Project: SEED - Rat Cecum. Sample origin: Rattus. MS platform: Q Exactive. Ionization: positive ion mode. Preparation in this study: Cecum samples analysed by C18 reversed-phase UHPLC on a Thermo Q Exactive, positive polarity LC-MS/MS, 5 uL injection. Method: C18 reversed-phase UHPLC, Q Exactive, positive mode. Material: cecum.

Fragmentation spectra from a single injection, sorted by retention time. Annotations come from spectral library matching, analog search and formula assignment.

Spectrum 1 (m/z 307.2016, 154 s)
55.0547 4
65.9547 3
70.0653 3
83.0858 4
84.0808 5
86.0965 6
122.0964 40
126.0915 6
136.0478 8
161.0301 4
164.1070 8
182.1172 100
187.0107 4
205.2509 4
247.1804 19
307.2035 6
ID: Best ion formula, uncertain: C17H27N2O3+. (p = 0.51).
Assigned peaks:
  83.0858 C6H11+
  84.0808 C5H10N+
  86.0965 C5H12N+
  122.0964 C8H12N+ loss of C9H15NO3
  126.0915 C7H12NO+ loss of C10H15NO2
  164.1070 C10H14NO+ loss of C7H13NO2
  182.1172 C10H16NO2+ loss of C7H11NO
  247.1804 C15H23N2O+ loss of C2H4O2
  307.2035 precursor

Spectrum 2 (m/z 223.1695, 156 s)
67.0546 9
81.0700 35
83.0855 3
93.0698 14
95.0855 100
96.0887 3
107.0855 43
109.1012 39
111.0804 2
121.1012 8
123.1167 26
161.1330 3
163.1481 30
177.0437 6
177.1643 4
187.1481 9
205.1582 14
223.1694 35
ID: The ion is C14H23O2+. (p = 1.00).
Assigned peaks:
  67.0546 C5H7+ loss of C9H16O2
  81.0700 C6H9+ loss of C8H14O2
  93.0698 C7H9+ loss of C7H14O2
  95.0855 C7H11+ loss of C7H12O2
  107.0855 C8H11+ loss of C6H12O2
  109.1012 C8H13+ loss of C6H10O2
  121.1012 C9H13+ loss of C5H10O2
  123.1167 C9H15+ loss of C5H8O2
  163.1481 C12H19+ loss of C2H4O2
  187.1481 C14H19+ loss of 2 H2O
  205.1582 C14H21O+ loss of H2O
  223.1694 precursor

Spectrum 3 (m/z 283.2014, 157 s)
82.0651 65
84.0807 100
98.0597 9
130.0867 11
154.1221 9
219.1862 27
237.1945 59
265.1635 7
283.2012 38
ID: The ion is C15H27N2O3+. Class: Carboxylic acids and derivatives. (p = 0.96).
Assigned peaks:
  82.0651 C5H8N+
  84.0807 C5H10N+ loss of C10H17NO3
  98.0597 C5H8NO+ loss of C10H19NO2
  130.0867 C6H12NO2+ loss of C9H15NO
  154.1221 C9H16NO+ loss of C6H11NO2
  219.1862 C14H23N2+ loss of CH2O2 + H2O
  283.2012 precursor

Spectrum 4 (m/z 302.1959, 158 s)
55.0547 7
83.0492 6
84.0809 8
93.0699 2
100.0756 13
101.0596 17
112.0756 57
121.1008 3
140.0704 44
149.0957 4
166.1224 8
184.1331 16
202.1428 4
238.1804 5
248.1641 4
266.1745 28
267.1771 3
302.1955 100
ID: Ion C15H28NO5+, likely [M+H]+ of C15H27NO5; structure open. (p = 0.93).
Assigned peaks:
  55.0547 C4H7+
  83.0492 C5H7O+
  84.0809 C5H10N+
  100.0756 C5H10NO+
  101.0596 C5H9O2+
  112.0756 C6H10NO+ loss of C9H18O4
  121.1008 C9H13+ loss of C6H15NO5
  140.0704 C7H10NO2+ loss of C8H18O3
  149.0957 C10H13O+ loss of C5H15NO4
  166.1224 C10H16NO+ loss of C5H12O4
  184.1331 C10H18NO2+ loss of C5H10O3
  202.1428 C10H20NO3+ loss of C5H8O2
  238.1804 C14H24NO2+ loss of CH2O2 + H2O
  248.1641 C15H22NO2+ loss of 3 H2O
  266.1745 C15H24NO3+ loss of 2 H2O
  302.1955 precursor

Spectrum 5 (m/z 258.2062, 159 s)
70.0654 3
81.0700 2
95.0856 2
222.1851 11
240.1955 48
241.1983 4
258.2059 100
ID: Ion C14H28NO3+, likely [M+H]+ of C14H27NO3; structure open. (p = 0.95).
Assigned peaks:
  70.0654 C4H8N+ loss of C10H20O3
  81.0700 C6H9+ loss of C8H19NO3
  222.1851 C14H24NO+ loss of 2 H2O
  240.1955 C14H26NO2+ loss of H2O
  258.2059 precursor
Possible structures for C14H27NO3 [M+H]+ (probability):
  21% CC1NC(CCCCCCCC(=O)O)CCC1O
  79% other

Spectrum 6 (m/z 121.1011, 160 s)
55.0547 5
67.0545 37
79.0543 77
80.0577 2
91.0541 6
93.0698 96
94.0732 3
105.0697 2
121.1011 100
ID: The ion is C9H13+. (p = 1.00).
Assigned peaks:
  55.0547 C4H7+ loss of C5H6
  67.0545 C5H7+ loss of C4H6
  79.0543 C6H7+ loss of C3H6
  91.0541 C7H7+ loss of C2H6
  93.0698 C7H9+ loss of C2H4
  121.1011 precursor

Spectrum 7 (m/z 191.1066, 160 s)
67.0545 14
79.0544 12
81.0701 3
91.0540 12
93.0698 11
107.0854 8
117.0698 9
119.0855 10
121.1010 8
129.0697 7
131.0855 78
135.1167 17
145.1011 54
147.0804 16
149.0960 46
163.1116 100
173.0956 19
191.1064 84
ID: The ion is C12H15O2+. (p = 1.00).
Assigned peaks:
  67.0545 C5H7+ loss of C7H8O2
  79.0544 C6H7+ loss of C6H8O2
  91.0540 C7H7+ loss of C5H8O2
  93.0698 C7H9+ loss of C5H6O2
  107.0854 C8H11+ loss of C4H4O2
  117.0698 C9H9+ loss of C3H6O2
  119.0855 C9H11+ loss of C3H4O2
  121.1010 C9H13+ loss of C3H2O2
  129.0697 C10H9+ loss of C2H6O2
  131.0855 C10H11+ loss of C2H4O2
  135.1167 C10H15+ loss of C2O2
  145.1011 C11H13+ loss of CH2O2
  147.0804 C10H11O+ loss of C2H4O
  149.0960 C10H13O+ loss of C2H2O
  163.1116 C11H15O+ loss of CO
  173.0956 C12H13O+ loss of H2O
  191.1064 precursor

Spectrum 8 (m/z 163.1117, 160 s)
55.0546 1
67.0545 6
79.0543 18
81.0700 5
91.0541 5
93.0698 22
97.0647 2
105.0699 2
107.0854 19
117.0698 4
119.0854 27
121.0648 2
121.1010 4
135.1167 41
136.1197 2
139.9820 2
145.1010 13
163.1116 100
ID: The ion is C11H15O+. (p = 1.00).
Assigned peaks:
  67.0545 C5H7+ loss of C6H8O
  79.0543 C6H7+ loss of C5H8O
  81.0700 C6H9+ loss of C5H6O
  91.0541 C7H7+ loss of C4H8O
  93.0698 C7H9+ loss of C4H6O
  97.0647 C6H9O+ loss of C5H6
  105.0699 C8H9+ loss of C3H6O
  107.0854 C8H11+ loss of C3H4O
  117.0698 C9H9+ loss of C2H6O
  119.0854 C9H11+ loss of C2H4O
  121.0648 C8H9O+ loss of C3H6
  121.1010 C9H13+ loss of C2H2O
  135.1167 C10H15+ loss of CO
  145.1010 C11H13+ loss of H2O
  163.1116 precursor

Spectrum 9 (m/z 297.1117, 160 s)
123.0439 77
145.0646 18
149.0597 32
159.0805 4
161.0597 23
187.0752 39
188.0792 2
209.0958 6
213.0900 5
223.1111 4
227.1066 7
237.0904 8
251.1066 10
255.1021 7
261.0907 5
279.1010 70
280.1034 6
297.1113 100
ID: The ion is C18H17O4+. (p = 1.00).
Assigned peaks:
  123.0439 C7H7O2+ loss of C11H10O2
  145.0646 C10H9O+ loss of C8H8O3
  149.0597 C9H9O2+ loss of C9H8O2
  159.0805 C11H11O+ loss of C7H6O3
  161.0597 C10H9O2+ loss of C8H8O2
  187.0752 C12H11O2+ loss of C6H6O2
  209.0958 C15H13O+ loss of C3H4O3
  213.0900 C14H13O2+ loss of C4H4O2
  223.1111 C16H15O+ loss of C2H2O3
  227.1066 C15H15O2+ loss of C3H2O2
  237.0904 C16H13O2+ loss of C2H4O2
  251.1066 C17H15O2+ loss of CH2O2
  255.1021 C16H15O3+ loss of C2H2O
  261.0907 C18H13O2+ loss of 2 H2O
  279.1010 C18H15O3+ loss of H2O
  297.1113 precursor

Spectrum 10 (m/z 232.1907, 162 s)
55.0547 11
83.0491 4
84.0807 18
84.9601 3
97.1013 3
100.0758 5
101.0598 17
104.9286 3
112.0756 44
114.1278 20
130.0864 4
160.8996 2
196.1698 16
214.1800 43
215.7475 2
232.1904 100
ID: Ion C12H26NO3+, likely [M+H]+ of C12H25NO3; structure open. (p = 0.99).
Assigned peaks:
  55.0547 C4H7+ loss of C8H19NO3
  83.0491 C5H7O+ loss of C7H19NO2
  84.0807 C5H10N+ loss of C7H16O3
  97.1013 C7H13+ loss of C5H13NO3
  100.0758 C5H10NO+ loss of C7H16O2
  101.0598 C5H9O2+ loss of C7H17NO
  112.0756 C6H10NO+ loss of C6H16O2
  114.1278 C7H16N+ loss of C5H10O3
  130.0864 C6H12NO2+ loss of C6H14O
  196.1698 C12H22NO+ loss of 2 H2O
  214.1800 C12H24NO2+ loss of H2O
  232.1904 precursor

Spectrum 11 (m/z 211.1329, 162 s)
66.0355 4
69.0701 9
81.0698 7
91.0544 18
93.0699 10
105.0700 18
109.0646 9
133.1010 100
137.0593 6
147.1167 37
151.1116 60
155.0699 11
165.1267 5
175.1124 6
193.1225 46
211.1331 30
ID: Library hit: Jasmonic acid; C12H18O3; [M+H]+; C(C(=O)O)C1CCC(=O)C1CC=CCC.
Assigned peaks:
  81.0698 C6H9+ loss of C6H10O3
  91.0544 C7H7+ loss of C5H12O3
  93.0699 C7H9+ loss of C5H10O3
  105.0700 C8H9+ loss of C4H10O3
  109.0646 C7H9O+ loss of C5H10O2
  133.1010 C10H13+ loss of C2H6O3
  137.0593 C8H9O2+ loss of C4H10O
  147.1167 C11H15+ loss of CH2O2 + H2O
  151.1116 C10H15O+ (piece *C1CCC(=O)C1CC=CCC)
  155.0699 C8H11O3+ (piece *CC1C(=O)CCC1CC(=O)O)
  165.1267 C11H17O+ loss of CH2O2
  175.1124 C12H15O+ loss of 2 H2O
  193.1225 C12H17O2+ loss of H2O
  211.1331 precursor

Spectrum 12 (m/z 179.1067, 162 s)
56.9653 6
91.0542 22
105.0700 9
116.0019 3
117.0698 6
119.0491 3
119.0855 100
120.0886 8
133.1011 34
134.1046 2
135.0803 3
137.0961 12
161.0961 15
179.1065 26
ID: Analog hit: 3-hydroxy-4,6-nonadienoic acid | CCC=CC=CC(O)CC(=O)O | [M+H-H2O]+ | delta +26.0157 | +C2H2. That gives C11H15O2+. Likely change: C2H2 more (two carbons and a double bond). Treat the relationship as a lead only.
Assigned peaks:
  91.0542 C7H7+ loss of C4H8O2
  105.0700 C8H9+ loss of C3H6O2
  117.0698 C9H9+ loss of C2H6O2
  119.0855 C9H11+ loss of C2H4O2
  133.1011 C10H13+ loss of CH2O2
  135.0803 C9H11O+ loss of C2H4O
  137.0961 C9H13O+ loss of C2H2O
  161.0961 C11H13O+ loss of H2O
  179.1065 precursor

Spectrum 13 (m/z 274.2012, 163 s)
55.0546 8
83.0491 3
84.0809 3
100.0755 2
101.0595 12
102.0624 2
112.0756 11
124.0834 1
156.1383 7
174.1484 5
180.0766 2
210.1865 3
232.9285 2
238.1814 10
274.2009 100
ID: Ion C14H28NO4+, likely [M+H]+ of C14H27NO4; structure open. (p = 0.99).
Assigned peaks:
  55.0546 C4H7+
  83.0491 C5H7O+ loss of C9H21NO3
  84.0809 C5H10N+ loss of C9H18O4
  100.0755 C5H10NO+ loss of C9H18O3
  101.0595 C5H9O2+ loss of C9H19NO2
  112.0756 C6H10NO+ loss of C8H18O3
  156.1383 C9H18NO+ loss of C5H10O3
  174.1484 C9H20NO2+ loss of C5H8O2
  274.2009 precursor
Possible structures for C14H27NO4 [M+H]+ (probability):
  16% O=C(O)CCCCCCCCNCCCCC(=O)O (in silico)
  84% other

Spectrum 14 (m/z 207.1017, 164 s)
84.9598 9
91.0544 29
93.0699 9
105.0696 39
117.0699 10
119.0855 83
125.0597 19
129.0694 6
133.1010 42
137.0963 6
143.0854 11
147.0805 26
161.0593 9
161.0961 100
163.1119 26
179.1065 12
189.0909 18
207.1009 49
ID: The ion is C12H15O3+. (p = 1.00).
Assigned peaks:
  91.0544 C7H7+ loss of C5H8O3
  93.0699 C7H9+ loss of C5H6O3
  105.0696 C8H9+ loss of C4H6O3
  117.0699 C9H9+ loss of C3H6O3
  119.0855 C9H11+ loss of C3H4O3
  125.0597 C7H9O2+ loss of C5H6O
  129.0694 C10H9+ loss of C2H6O3
  133.1010 C10H13+ loss of C2H2O3
  137.0963 C9H13O+ loss of C3H2O2
  143.0854 C11H11+ loss of CH2O2 + H2O
  147.0805 C10H11O+ loss of C2H4O2
  161.0593 C10H9O2+ loss of C2H6O
  161.0961 C11H13O+ loss of CH2O2
  163.1119 C11H15O+ loss of CO2
  179.1065 C11H15O2+ loss of CO
  189.0909 C12H13O2+ loss of H2O
  207.1009 precursor

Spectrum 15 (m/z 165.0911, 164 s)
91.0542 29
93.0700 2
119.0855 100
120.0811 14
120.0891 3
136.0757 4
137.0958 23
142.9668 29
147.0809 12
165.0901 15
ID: Level 4: C10H13O2+.
Assigned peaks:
  91.0542 C7H7+ loss of C3H6O2
  119.0855 C9H11+ loss of CH2O2
  137.0958 C9H13O+ loss of CO
  147.0809 C10H11O+ loss of H2O
  165.0901 precursor

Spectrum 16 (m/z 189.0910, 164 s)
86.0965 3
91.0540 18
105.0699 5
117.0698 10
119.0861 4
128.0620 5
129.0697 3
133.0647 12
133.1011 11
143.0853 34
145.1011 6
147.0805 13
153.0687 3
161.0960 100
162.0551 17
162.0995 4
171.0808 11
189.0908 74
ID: The ion is C12H13O2+. (p = 1.00) May be an in-source fragment of 14.
Assigned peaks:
  91.0540 C7H7+ loss of C5H6O2
  105.0699 C8H9+ loss of C4H4O2
  117.0698 C9H9+ loss of C3H4O2
  133.0647 C9H9O+ loss of C3H4O
  133.1011 C10H13+ loss of C2O2
  143.0853 C11H11+ loss of CH2O2
  145.1011 C11H13+ loss of CO2
  147.0805 C10H11O+ loss of C2H2O
  161.0960 C11H13O+ loss of CO
  171.0808 C12H11O+ loss of H2O
  189.0908 precursor

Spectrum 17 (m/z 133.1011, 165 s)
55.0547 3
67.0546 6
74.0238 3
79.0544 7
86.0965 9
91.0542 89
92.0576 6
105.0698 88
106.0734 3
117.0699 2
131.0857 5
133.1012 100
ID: Level 4: C10H13+. Co-elutes with 11, which gives this ion as a fragment: possibly formed in the source.
Assigned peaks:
  67.0546 C5H7+ loss of C5H6
  79.0544 C6H7+ loss of C4H6
  91.0542 C7H7+ loss of C3H6
  105.0698 C8H9+ loss of C2H4
  133.1012 precursor

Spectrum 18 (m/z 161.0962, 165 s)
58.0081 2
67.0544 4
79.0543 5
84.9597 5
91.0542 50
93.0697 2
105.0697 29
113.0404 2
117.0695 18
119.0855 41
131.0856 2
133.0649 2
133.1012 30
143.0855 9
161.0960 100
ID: The ion is C11H13O+. (p = 1.00).
Assigned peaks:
  67.0544 C5H7+ loss of C6H6O
  79.0543 C6H7+ loss of C5H6O
  91.0542 C7H7+ loss of C4H6O
  93.0697 C7H9+ loss of C4H4O
  105.0697 C8H9+ loss of C3H4O
  117.0695 C9H9+ loss of C2H4O
  119.0855 C9H11+ loss of C2H2O
  131.0856 C10H11+ loss of CH2O
  133.0649 C9H9O+ loss of C2H4
  133.1012 C10H13+ loss of CO
  143.0855 C11H11+ loss of H2O
  161.0960 precursor

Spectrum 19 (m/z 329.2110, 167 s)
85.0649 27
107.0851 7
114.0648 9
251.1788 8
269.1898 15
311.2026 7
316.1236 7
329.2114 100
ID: Ion C21H29O3+, likely [M+H]+ of C21H28O3; structure open. (p = 0.95).
Assigned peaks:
  85.0649 C5H9O+
  107.0851 C8H11+
  251.1788 C19H23+ loss of C2H6O3
  269.1898 C19H25O+ loss of C2H4O2
  329.2114 precursor
Possible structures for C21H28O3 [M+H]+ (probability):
  46% 11-Ketoprogesterone, CC(=O)C1CCC2C3CCC4=CC(=O)CCC4(C)C3C(=O)CC12C
  8% CC(=O)C1CCC2C3C(=O)C=C4C=C(O)CCC4(C)C3CCC12C
  6% 9,11alpha-epoxypregn-4-ene-3,20-dione, CC(=O)C1CCC2C3CCC4=CC(=O)CCC4(C)C34OC4CC12C
  40% other

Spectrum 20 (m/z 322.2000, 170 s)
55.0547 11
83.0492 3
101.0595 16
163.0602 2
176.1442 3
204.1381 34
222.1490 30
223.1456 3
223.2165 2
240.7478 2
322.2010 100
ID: The ion is C18H28NO4+. (p = 1.00).
Assigned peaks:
  55.0547 C4H7+
  83.0492 C5H7O+
  101.0595 C5H9O2+
  176.1442 C12H18N+ loss of C6H10O4
  204.1381 C13H18NO+ loss of C5H10O3
  222.1490 C13H20NO2+ loss of C5H8O2
  322.2010 precursor

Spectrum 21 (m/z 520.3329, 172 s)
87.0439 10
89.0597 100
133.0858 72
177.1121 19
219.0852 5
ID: undecaethylene glycol, OCCOCCOCCOCCOCCOCCOCCOCCOCCOCCOCCO; C22H46O12, [M+NH4]+. No standard was run. (p = 0.96).
Assigned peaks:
  87.0439 C4H7O2+
  89.0597 C4H9O2+ (piece *CCOCCO)
  133.0858 C6H13O3+ (piece *CCOCCOCCO)
  177.1121 C8H17O4+ (piece *CCOCCOCCOCCO)
  219.0852 C9H15O6+
Possible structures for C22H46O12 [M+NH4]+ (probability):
  96% undecaethylene glycol, OCCOCCOCCOCCOCCOCCOCCOCCOCCOCCOCCO
  4% other

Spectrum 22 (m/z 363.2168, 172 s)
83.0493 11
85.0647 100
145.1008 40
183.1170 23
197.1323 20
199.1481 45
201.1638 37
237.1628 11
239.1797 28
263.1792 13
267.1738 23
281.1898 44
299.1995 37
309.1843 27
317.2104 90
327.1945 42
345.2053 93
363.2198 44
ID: Ion C21H31O5+, likely [M+H]+ of C21H30O5; structure open. (p = 0.91).
Assigned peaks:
  83.0493 C5H7O+
  85.0647 C5H9O+
  145.1008 C11H13+
  183.1170 C14H15+ loss of C7H16O5
  197.1323 C15H17+ loss of C6H14O5
  199.1481 C15H19+ loss of C6H12O5
  201.1638 C15H21+ loss of C6H10O5
  237.1628 C18H21+ loss of C3H10O5
  239.1797 C18H23+ loss of C3H8O5
  263.1792 C20H23+ loss of CH8O5
  267.1738 C19H23O+ loss of C2H8O4
  281.1898 C20H25O+ loss of CH6O4
  299.1995 C20H27O2+ loss of CH2O2 + H2O
  309.1843 C21H25O2+ loss of 3 H2O
  317.2104 C20H29O3+ loss of CH2O2
  327.1945 C21H27O3+ loss of 2 H2O
  345.2053 C21H29O4+ loss of H2O
  363.2198 precursor
Possible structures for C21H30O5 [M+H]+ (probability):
  10% 5beta-Dihydroaldosterone, CC12CCC(=O)CC1CCC1C2C(O)CC2(C=O)C(C(=O)CO)CCC12
  5% CC(=O)C1CCC2C3CCC4CC(=O)CCC4(C)C3C(O)CC12C(=O)O
  85% other

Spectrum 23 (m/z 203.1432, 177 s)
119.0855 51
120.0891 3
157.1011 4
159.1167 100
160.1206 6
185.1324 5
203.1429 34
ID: The ion is C14H19O+. Possibly formed in the source. (p = 0.99).
Assigned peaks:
  119.0855 C9H11+ loss of C5H8O
  157.1011 C12H13+ loss of C2H6O
  159.1167 C12H15+ loss of C2H4O
  185.1324 C14H17+ loss of H2O
  203.1429 precursor

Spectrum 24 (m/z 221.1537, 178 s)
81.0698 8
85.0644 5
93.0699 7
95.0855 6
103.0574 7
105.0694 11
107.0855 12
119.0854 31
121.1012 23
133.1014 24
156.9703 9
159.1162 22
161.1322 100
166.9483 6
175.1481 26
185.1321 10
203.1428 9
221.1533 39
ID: Ion C14H21O2+, likely [M+H]+ of C14H20O2; structure open. (p = 0.83).
Assigned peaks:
  81.0698 C6H9+ loss of C8H12O2
  85.0644 C5H9O+ loss of C9H12O
  93.0699 C7H9+ loss of C7H12O2
  95.0855 C7H11+ loss of C7H10O2
  105.0694 C8H9+ loss of C6H12O2
  107.0855 C8H11+ loss of C6H10O2
  119.0854 C9H11+ loss of C5H10O2
  121.1012 C9H13+ loss of C5H8O2
  133.1014 C10H13+ loss of C4H8O2
  159.1162 C12H15+ loss of C2H6O2
  161.1322 C12H17+ loss of C2H4O2
  175.1481 C13H19+ loss of CH2O2
  185.1321 C14H17+ loss of 2 H2O
  203.1428 C14H19O+ loss of H2O
  221.1533 precursor

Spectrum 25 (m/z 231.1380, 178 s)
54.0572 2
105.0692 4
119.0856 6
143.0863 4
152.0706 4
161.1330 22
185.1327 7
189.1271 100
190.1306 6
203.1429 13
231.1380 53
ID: The ion is C15H19O2+. (p = 1.00).
Assigned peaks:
  105.0692 C8H9+ loss of C7H10O2
  119.0856 C9H11+ loss of C6H8O2
  161.1330 C12H17+ loss of C3H2O2
  185.1327 C14H17+ loss of CH2O2
  189.1271 C13H17O+ loss of C2H2O
  203.1429 C14H19O+ loss of CO
  231.1380 precursor

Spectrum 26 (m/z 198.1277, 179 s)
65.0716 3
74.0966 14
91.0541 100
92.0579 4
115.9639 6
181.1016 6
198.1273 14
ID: The ion is C14H16N+. (p = 1.00).
Assigned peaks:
  91.0541 C7H7+ loss of C7H9N
  181.1016 C14H13+ loss of NH3
  198.1273 precursor

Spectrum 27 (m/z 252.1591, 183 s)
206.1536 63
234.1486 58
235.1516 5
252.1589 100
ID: Ion C14H22NO3+, likely [M+H]+ of C14H21NO3; structure open. (p = 0.93).
Assigned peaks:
  206.1536 C13H20NO+ loss of CH2O2
  234.1486 C14H20NO2+ loss of H2O
  252.1589 precursor
Possible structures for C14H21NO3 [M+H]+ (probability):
  10% CC(C)CC(NCCc1ccc(O)cc1)C(=O)O
  6% 8-(5-hydroxy-6-methyl-2-pyridinyl)octanoic acid, Cc1nc(CCCCCCCC(=O)O)ccc1O
  5% 2-[(2-hydroxy-2-phenylethyl)amino]-4-methylpentanoic acid, CC(C)CC(NCC(O)c1ccccc1)C(=O)O
  79% other

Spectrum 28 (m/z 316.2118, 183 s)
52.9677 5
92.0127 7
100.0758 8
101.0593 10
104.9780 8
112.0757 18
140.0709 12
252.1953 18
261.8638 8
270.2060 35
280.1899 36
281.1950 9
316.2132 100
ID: Ion C16H30NO5+, likely [M+H]+ of C16H29NO5; structure open. (p = 0.83).
Assigned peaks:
  100.0758 C5H10NO+
  101.0593 C5H9O2+
  112.0757 C6H10NO+
  140.0709 C7H10NO2+ loss of C9H20O3
  252.1953 C15H26NO2+ loss of CH2O2 + H2O
  270.2060 C15H28NO3+ loss of CH2O2
  280.1899 C16H26NO3+ loss of 2 H2O
  316.2132 precursor

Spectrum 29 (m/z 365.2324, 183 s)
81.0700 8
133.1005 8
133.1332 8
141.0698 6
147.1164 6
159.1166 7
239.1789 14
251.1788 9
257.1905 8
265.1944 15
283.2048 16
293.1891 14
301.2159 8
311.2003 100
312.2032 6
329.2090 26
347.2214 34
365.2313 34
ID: Level 3: related to the [M+H]+ ion of a known compound, CC(CCC(=O)O)C1CCC2C3C(=O)C(O)C4CC(O)CCC4(C)C3CCC12C, with -C3H6 (-42.0470 Da). So [M+H]+ of C21H32O5. The formula is firmer than the structure.
Assigned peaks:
  81.0700 C6H9+
  133.1005 C10H13+
  141.0698 C11H9+
  147.1164 C11H15+
  159.1166 C12H15+
  239.1789 C18H23+ loss of C3H10O5
  251.1788 C19H23+ loss of C2H10O5
  265.1944 C20H25+ loss of CH8O5
  293.1891 C21H25O+ loss of H8O4
  301.2159 C20H29O2+ loss of CH2O2 + H2O
  311.2003 C21H27O2+ loss of 3 H2O
  347.2214 C21H31O4+ loss of H2O
  365.2313 precursor
